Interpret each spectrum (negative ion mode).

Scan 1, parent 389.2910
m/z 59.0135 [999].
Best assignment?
The ion is C21H41O6-. It comes off at 2.6 min. CE 35.

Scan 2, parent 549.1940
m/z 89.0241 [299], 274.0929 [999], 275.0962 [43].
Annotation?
Peaks explained: 274.0929 C11H16NO7-, 89.0241 C3H5O3-. The ion is C22H33N2O14-. It comes off at 2.6 min. CE 35.

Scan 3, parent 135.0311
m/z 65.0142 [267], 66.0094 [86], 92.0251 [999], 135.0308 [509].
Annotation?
Assigned ions: 92.0251 C4H2N3-, 65.0142 C3HN2-. The ion is C5H3N4O-. Likely class: Imidazopyrimidines. It comes off at 2.5 min. CE 35.

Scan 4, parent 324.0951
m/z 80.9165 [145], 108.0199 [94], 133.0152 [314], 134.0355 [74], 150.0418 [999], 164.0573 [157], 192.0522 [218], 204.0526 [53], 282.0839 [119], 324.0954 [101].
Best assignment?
C12H14N5O6-; most likely C12H15N5O6 as [M-H]-. No structure assigned. Likely class: Purine nucleosides. It comes off at 2.6 min. CE 35.
Candidates for C12H15N5O6 [M-H]-, with the chance of each: CC(=O)NC1=NC(=O)C2N=CN(C3OC(CO)C(O)C3O)C2=N1, p=0.24; CC(=O)OCC1OC(n2cnc3c(=O)[nH]c(N)nc32)C(O)C1O, p=0.04; something else, p=0.72

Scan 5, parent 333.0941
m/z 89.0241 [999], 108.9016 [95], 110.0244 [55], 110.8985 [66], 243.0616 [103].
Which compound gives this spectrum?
Fragments: 243.0616 C9H11N2O6-, 89.0241 C3H5O3-. Best ion formula, uncertain: C12H17N2O9-. It comes off at 2.6 min. CE 35.

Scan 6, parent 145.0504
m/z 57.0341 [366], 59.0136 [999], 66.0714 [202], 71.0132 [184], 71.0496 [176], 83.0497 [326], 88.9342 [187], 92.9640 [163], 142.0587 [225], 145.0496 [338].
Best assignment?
The ion is C6H9O4-. It comes off at 2.5 min. CE 35.

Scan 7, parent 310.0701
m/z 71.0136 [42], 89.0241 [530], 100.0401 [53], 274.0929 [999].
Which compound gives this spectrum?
C11H17ClNO7-; most likely C11H17NO7 as [M+Cl]-. No structure assigned. It comes off at 2.6 min. CE 35.
Candidates for C11H17NO7 [M+Cl]-, with the chance of each: CC(O)=NC1C2OCC(O2)C(O)C1OC(C)C(=O)O, p=0.48; CC(=O)NC1C2COC(O2)C(O)C1OC(C)C(=O)O, p=0.03; something else, p=0.49

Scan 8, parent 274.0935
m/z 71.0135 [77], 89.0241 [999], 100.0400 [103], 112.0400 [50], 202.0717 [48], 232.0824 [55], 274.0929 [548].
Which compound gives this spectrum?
Main product ions: 100.0400 C4H6NO2-, 89.0241 C3H5O3-. The ion is C11H16NO7-. May be an in-source fragment. It comes off at 2.6 min. CE 35.

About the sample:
Sample origin: Vibrio cholerae
Acquired on: Thermo Fusion Orbitrap
Material: bacterial cells
Method: hilic neg
Strain: N16961 background
Project: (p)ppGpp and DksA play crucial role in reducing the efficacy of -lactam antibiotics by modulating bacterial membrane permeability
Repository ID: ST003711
